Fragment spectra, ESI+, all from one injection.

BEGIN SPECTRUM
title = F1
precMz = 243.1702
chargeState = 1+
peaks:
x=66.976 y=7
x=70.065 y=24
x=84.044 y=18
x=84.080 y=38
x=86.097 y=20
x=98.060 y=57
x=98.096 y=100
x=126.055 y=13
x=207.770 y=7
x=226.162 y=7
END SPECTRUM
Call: Composition C12H23N2O3+; not identified further. Retention time: 1132 s. Energy setting: 50.
Peak assignments: 126.055 C6H8NO2+ | 98.096 C6H12N+ | 98.060 C5H8NO+ | 86.097 C5H12N+ | 84.080 C5H10N+ | 84.044 C4H6NO+ | 70.065 C4H8N+

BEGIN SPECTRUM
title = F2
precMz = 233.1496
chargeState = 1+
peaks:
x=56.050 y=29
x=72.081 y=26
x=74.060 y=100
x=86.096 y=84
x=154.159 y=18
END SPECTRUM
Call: C10H21N2O4+; most likely C10H20N2O4 as [M+H]+. No structure assigned. Retention time: 1131 s. Energy setting: 50.
Structure candidates for C10H20N2O4 [M+H]+, most likely first: Threonylleucine, CC(C)CC(NC(=O)C(N)C(C)O)C(=O)O 11% | Thr-Ile, CCC(C)C(NC(=O)C(N)C(C)O)C(=O)O 5% | something else 84%
Peak assignments: 86.096 C5H12N+ | 74.060 C3H8NO+ | 72.081 C4H10N+ | 56.050 C3H6N+

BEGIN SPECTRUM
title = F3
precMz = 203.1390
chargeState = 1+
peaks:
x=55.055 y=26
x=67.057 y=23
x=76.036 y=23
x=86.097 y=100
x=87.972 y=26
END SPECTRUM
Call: Composition C9H19N2O3+; not identified further. Retention time: 1132 s. Energy setting: 50.
Structure candidates for C9H18N2O3 [M+H]+, most likely first: Leu-ala, CC(C)CC(N)C(=O)NC(C)C(=O)O 6% | Ala-Ile, CCC(C)C(NC(=O)C(C)N)C(=O)O 4% | CC(C)CC(N)CC(=O)NCC(=O)O (in silico) 4% | something else 86%
Peak assignments: 86.097 C5H12N+ | 55.055 C4H7+

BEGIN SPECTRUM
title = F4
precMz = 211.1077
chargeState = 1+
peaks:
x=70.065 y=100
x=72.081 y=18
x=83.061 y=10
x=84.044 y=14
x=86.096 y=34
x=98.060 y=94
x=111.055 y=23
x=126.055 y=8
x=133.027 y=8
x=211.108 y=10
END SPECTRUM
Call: Composition C10H15N2O3+; not identified further. Retention time: 1132 s. Energy setting: 50.
Structure candidates for C10H14N2O3 [M+H]+, most likely first: Cyclic-Pro-hyp, O=C1C2CC(O)CN2C(=O)C2CCCN12 10% | something else 90%
Peak assignments: 211.108 C10H15N2O3+ (precursor) | 126.055 C6H8NO2+ | 111.055 C5H7N2O+ | 98.060 C5H8NO+ | 86.096 C5H12N+ | 84.044 C4H6NO+ | 83.061 C4H7N2+ | 72.081 C4H10N+ | 70.065 C4H8N+

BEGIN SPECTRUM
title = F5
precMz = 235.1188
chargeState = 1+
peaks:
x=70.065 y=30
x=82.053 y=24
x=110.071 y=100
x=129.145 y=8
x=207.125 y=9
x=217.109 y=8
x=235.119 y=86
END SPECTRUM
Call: Cyclo(his-pro), C11H14N4O2, [M+H]+, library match (level 2). SMILES C1CC2C(=O)NC(Cc3cnc[nH]3)C(=O)N2C1. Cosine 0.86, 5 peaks. Retention time: 1132 s. Energy setting: 50.
Peak assignments: 235.119 C11H15N4O2+ (precursor) | 217.109 C11H13N4O+ | 110.071 C5H8N3+ | 70.065 C4H8N+

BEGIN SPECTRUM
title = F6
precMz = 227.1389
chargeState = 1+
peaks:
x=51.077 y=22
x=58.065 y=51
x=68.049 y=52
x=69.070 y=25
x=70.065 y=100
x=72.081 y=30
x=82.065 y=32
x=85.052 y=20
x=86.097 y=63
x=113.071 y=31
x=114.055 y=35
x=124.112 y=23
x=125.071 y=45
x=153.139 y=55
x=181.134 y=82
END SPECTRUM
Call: C11H19N2O3+; most likely C11H18N2O3 as [M+H]+. No structure assigned. Retention time: 1132 s. Energy setting: 50.
Structure candidates for C11H18N2O3 [M+H]+, most likely first: cyclo(L-Leu-L-4-Hyp), CC(C)CC1NC(=O)C2CC(O)CN2C1=O 12% | CC(C)CC1NC(=O)C2C(O)CCN2C1=O 10% | CCC(C)C1NC(=O)C2C(O)CCN2C1=O 7% | CCC(C)C1NC(=O)C2CCC(O)N2C1=O 4% | Staphyloamide A, CCC(C)C1NC(=O)C2(O)CCCN2C1=O 4% | something else 63%
Peak assignments: 181.134 C10H17N2O+ | 153.139 C9H17N2+ | 125.071 C6H9N2O+ | 124.112 C8H14N+ | 114.055 C5H8NO2+ | 113.071 C5H9N2O+ | 86.097 C5H12N+ | 82.065 C5H8N+ | 72.081 C4H10N+ | 70.065 C4H8N+ | 69.070 C5H9+ | 68.049 C4H6N+ | 58.065 C3H8N+

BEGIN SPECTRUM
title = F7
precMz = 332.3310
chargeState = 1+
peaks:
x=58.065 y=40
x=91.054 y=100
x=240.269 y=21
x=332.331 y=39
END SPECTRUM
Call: Benzyl-dimethyl-tetradecylammonium, CCCCCCCCCCCCCC[N+](C)(C)Cc1ccccc1 or a close isomer (C23H42N, [M]+). Retention time: 1133 s. Energy setting: 50.
Structure candidates for C23H42N [M]+, most likely first: Benzyl-dimethyl-tetradecylammonium, CCCCCCCCCCCCCC[N+](C)(C)Cc1ccccc1 97% | something else 3%
Peak assignments: 332.331 C23H42N+ (precursor) | 240.269 C16H34N+ | 91.054 C7H7+ | 58.065 C3H8N+

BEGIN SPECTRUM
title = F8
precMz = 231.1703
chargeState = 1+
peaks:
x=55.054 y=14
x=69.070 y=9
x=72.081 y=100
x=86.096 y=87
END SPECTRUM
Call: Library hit: ValylIsoleucine; C11H22N2O3; [M+H]+; CCC(C)C(NC(=O)C(N)C(C)C)C(=O)O. Regioisomers cannot be ruled out by MS2. Retention time: 1134 s. Energy setting: 50.
Peak assignments: 86.096 C5H12N+ | 72.081 C4H10N+ | 55.054 C4H7+

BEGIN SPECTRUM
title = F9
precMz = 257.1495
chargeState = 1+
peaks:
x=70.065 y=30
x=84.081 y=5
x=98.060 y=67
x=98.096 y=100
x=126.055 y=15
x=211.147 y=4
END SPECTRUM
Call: C12H21N2O4+; most likely C12H20N2O4 as [M+H]+. No structure assigned. Retention time: 1132 s. Energy setting: 50.
Structure candidates for C12H20N2O4 [M+H]+, most likely first: CCC(C)C(NC(=O)CN1CCCC1=O)C(=O)O 10% | CC(C)CC(NC(=O)C1CCCN1C=O)C(=O)O (in silico) 6% | CCC(C)C(NC(=O)C1CCCN1C=O)C(=O)O (in silico) 5% | CC(C)CC(NC(=O)CN1CCCC1=O)C(=O)O 3% | something else 76%
Peak assignments: 126.055 C6H8NO2+ | 98.096 C6H12N+ | 98.060 C5H8NO+ | 84.081 C5H10N+ | 70.065 C4H8N+

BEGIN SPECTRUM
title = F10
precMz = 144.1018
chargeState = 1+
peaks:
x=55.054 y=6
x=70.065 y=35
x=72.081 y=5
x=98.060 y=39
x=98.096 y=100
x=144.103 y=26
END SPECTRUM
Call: Composition C7H14NO2+; not identified further. Retention time: 1134 s. Energy setting: 50.
Peak assignments: 144.103 C7H14NO2+ (precursor) | 98.096 C6H12N+ | 98.060 C5H8NO+ | 72.081 C4H10N+ | 70.065 C4H8N+ | 55.054 C4H7+

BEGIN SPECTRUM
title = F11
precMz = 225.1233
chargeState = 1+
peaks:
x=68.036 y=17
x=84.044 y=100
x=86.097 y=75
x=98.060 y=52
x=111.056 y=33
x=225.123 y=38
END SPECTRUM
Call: Composition C11H17N2O3+; not identified further. Retention time: 1132 s. Energy setting: 50.
Peak assignments: 225.123 C11H17N2O3+ (precursor) | 111.056 C5H7N2O+ | 98.060 C5H8NO+ | 86.097 C5H12N+ | 84.044 C4H6NO+

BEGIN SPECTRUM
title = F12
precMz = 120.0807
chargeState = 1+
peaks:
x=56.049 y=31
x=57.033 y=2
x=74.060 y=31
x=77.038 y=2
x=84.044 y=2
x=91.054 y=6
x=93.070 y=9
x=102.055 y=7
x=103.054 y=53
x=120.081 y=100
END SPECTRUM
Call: Composition C8H10N+; not identified further. Possibly formed in the source. Retention time: 1134 s. Energy setting: 50.
Peak assignments: 120.081 C8H10N+ (precursor) | 103.054 C8H7+ | 93.070 C7H9+ | 91.054 C7H7+ | 77.038 C6H5+ | 56.049 C3H6N+

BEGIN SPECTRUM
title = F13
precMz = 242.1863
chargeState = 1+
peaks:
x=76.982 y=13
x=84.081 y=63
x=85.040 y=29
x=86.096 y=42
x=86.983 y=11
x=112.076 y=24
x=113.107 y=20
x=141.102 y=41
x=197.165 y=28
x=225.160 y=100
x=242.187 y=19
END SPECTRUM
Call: C12H24N3O2+; most likely C12H23N3O2 as [M+H]+. No structure assigned. Retention time: 1133 s. Energy setting: 50.
Structure candidates for C12H23N3O2 [M+H]+, most likely first: 3-(4-aminobutyl)-6-(2-methylpropyl)piperazine-2,5-dione, CC(C)CC1NC(=O)C(CCCCN)NC1=O 34% | 3-(4-aminobutyl)-6-[(2S)-butan-2-yl]piperazine-2,5-dione, CCC(C)C1NC(=O)C(CCCCN)NC1=O (in silico) 12% | something else 54%
Peak assignments: 242.187 C12H24N3O2+ (precursor) | 225.160 C12H21N2O2+ | 197.165 C11H21N2O+ | 141.102 C7H13N2O+ | 113.107 C6H13N2+ | 112.076 C6H10NO+ | 86.096 C5H12N+ | 85.040 C3H5N2O+ | 84.081 C5H10N+

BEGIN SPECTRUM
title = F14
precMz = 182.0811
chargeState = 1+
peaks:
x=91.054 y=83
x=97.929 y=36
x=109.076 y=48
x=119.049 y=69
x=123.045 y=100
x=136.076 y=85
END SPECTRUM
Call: [M+H]+ of C9H11NO3: Tyrosine, NC(Cc1ccc(O)cc1)C(=O)O. Likely class: Carboxylic acids and derivatives. Retention time: 1133 s. Energy setting: 50.
Structure candidates for C9H11NO3 [M+H]+, most likely first: Tyrosine, NC(Cc1ccc(O)cc1)C(=O)O 92% | something else 8%
Peak assignments: 136.076 C8H10NO+ tyrosine immonium | 123.045 C7H7O2+ | 119.049 C8H7O+ | 91.054 C7H7+ benzyl/tropylium

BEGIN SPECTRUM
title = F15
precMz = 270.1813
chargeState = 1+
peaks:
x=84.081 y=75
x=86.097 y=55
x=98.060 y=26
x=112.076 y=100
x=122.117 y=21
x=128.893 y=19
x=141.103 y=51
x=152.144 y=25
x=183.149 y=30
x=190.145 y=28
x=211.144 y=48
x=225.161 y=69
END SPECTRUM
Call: Composition C13H24N3O3+; not identified further. Retention time: 1133 s. Energy setting: 50.
Peak assignments: 225.161 C12H21N2O2+ | 211.144 C11H19N2O2+ | 190.145 C9H20NO3+ | 183.149 C10H19N2O+ | 152.144 C10H18N+ | 141.103 C7H13N2O+ | 112.076 C6H10NO+ | 98.060 C5H8NO+ | 86.097 C5H12N+ | 84.081 C5H10N+

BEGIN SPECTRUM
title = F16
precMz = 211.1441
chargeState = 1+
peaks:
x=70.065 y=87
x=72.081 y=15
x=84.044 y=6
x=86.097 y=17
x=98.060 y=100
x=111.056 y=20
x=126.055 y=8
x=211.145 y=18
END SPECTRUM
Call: Composition C11H19N2O2+; not identified further. Likely class: Carboxylic acids and derivatives. Retention time: 1133 s. Energy setting: 50.
Peak assignments: 211.145 C11H19N2O2+ (precursor) | 126.055 C6H8NO2+ | 111.056 C5H7N2O+ | 98.060 C5H8NO+ | 86.097 C5H12N+ | 84.044 C4H6NO+ | 72.081 C4H10N+ | 70.065 C4H8N+

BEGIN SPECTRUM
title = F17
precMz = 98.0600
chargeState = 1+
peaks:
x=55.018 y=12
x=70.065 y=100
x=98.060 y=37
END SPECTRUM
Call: Composition C5H8NO+; not identified further. Retention time: 1131 s. Energy setting: 50.
Peak assignments: 98.060 C5H8NO+ (precursor) | 70.065 C4H8N+ | 55.018 C3H3O+

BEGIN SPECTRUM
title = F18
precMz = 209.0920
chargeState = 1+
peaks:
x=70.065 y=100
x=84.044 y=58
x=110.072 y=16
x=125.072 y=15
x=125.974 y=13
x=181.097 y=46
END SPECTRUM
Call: Composition C10H13N2O3+; not identified further. Likely class: Carboxylic acids and derivatives. Retention time: 1132 s. Energy setting: 50.
Structure candidates, most likely first: 1,7-diazatricyclo[7.3.0.03,7]dodecane-2,6,8-trione, O=C1C2CCC(=O)N2C(=O)C2CCCN12 as [M+H]+ 21% | Cyclo(Pro-Glu), O=C(O)CCC1NC(=O)C2CCCN2C1=O as [M+H-H2O]+ 10% | PyroGlu-Pro, O=C1CCC(C(=O)N2CCCC2C(=O)O)N1 as [M+H-H2O]+ 6% | something else 63%
Peak assignments: 181.097 C9H13N2O2+ | 125.072 C6H9N2O+ | 84.044 C4H6NO+ | 70.065 C4H8N+

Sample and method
Mass spectrometer: Thermo Orbitrap Exploris 240
Sample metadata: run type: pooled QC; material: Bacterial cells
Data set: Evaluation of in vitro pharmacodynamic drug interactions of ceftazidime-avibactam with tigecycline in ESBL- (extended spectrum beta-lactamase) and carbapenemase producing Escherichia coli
